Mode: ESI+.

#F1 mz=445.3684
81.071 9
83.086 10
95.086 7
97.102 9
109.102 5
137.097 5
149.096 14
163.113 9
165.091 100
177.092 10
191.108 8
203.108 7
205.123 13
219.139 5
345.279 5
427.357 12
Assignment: Ion formula C29H49O3+; adduct and structure open. Class: Prenol lipids. Estimated probability 1.00. Retention time: 7.4 min.
Peaks:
427.357 C29H47O2+ loss of H2O
345.279 C23H37O2+
219.139 C14H19O2+
205.123 C13H17O2+
203.108 C13H15O2+
191.108 C12H15O2+
177.092 C11H13O2+
165.091 C10H13O2+
163.113 C11H15O+
149.096 C10H13O+
137.097 C9H13O+
109.102 C8H13+
97.102 C7H13+
95.086 C7H11+
83.086 C6H11+
81.071 C6H9+

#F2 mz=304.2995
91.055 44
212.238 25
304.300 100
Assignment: Ion formula C21H38N+; adduct and structure open. Class: Benzene and substituted derivatives. Estimated probability 1.00. Retention time: 7.4 min.
Peaks:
304.300 precursor
212.238 C14H30N+ loss of C7H8
91.055 C7H7+

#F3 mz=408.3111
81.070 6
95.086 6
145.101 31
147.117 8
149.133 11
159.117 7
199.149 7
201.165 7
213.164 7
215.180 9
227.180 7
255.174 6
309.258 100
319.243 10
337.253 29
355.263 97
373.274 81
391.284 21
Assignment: Level 3: C24H38O4 | [M+NH4]+ | 12-Ketolithocholic acid or isomer | C1(C(C)CCC(=O)O)CCC2C3CCC4CC(O)CCC4(C)C3CC(=O)C12C. Compound class: Lipids and lipid-like molecules > Steroids and steroid derivatives. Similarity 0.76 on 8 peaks. Retention time: 7.4 min.
Peaks:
391.284 C24H39O4+ loss of NH3
373.274 C24H37O3+ loss of H2O + NH3
355.263 C24H35O2+ loss of 2 H2O + NH3
337.253 C24H33O+ loss of H9NO3
309.258 C23H33+ loss of CH9NO4

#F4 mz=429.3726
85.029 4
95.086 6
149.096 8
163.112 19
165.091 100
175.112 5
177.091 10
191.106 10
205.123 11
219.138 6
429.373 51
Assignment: Ion formula C29H49O2+; adduct and structure open. Class: Prenol lipids. Estimated probability 0.98. Retention time: 7.5 min.
Peaks:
429.373 precursor
219.138 C14H19O2+
205.123 C13H17O2+
191.106 C12H15O2+
177.091 C11H13O2+
175.112 C12H15O+
165.091 C10H13O2+
163.112 C11H15O+
149.096 C10H13O+
95.086 C7H11+
85.029 C4H5O2+

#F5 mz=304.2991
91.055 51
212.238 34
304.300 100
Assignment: Ion formula C21H38N+; adduct and structure open. Class: Benzene and substituted derivatives. Estimated probability 1.00. Retention time: 7.5 min.
Peaks:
304.300 precursor
212.238 C14H30N+ loss of C7H8
91.055 C7H7+

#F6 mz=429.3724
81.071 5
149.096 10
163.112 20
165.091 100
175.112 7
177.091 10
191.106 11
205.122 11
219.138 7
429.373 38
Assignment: Ion formula C29H49O2+; adduct and structure open. Class: Prenol lipids. Estimated probability 0.99. Retention time: 7.5 min.
Peaks:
429.373 precursor
219.138 C14H19O2+
205.122 C13H17O2+
191.106 C12H15O2+
177.091 C11H13O2+
175.112 C12H15O+
165.091 C10H13O2+
163.112 C11H15O+
149.096 C10H13O+
81.071 C6H9+

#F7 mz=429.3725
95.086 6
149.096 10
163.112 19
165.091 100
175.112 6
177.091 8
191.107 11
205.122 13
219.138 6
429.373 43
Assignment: Ion formula C29H49O2+; adduct and structure open. Class: Prenol lipids. Estimated probability 0.99. Retention time: 7.6 min.
Peaks:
429.373 precursor
219.138 C14H19O2+
205.122 C13H17O2+
191.107 C12H15O2+
177.091 C11H13O2+
175.112 C12H15O+
165.091 C10H13O2+
163.112 C11H15O+
149.096 C10H13O+
95.086 C7H11+

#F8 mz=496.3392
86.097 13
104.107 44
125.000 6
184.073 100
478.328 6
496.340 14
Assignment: LPC 16:0, C24H50NO7P, [M+H]+; lysophosphatidylcholine by its class-specific fragments. Retention time: 7.6 min.
Peaks:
496.340 precursor
478.328 C24H49NO6P+ loss of H2O
184.073 C5H15NO4P+
125.000 C2H6O4P+
104.107 C5H14NO+
86.097 C5H12N+

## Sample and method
Organism or sample type: Mus musculus
Mass spectrometer: Q Exactive
Health: healthy
Extract: methanol-water (4:1)
Material: feces
Method: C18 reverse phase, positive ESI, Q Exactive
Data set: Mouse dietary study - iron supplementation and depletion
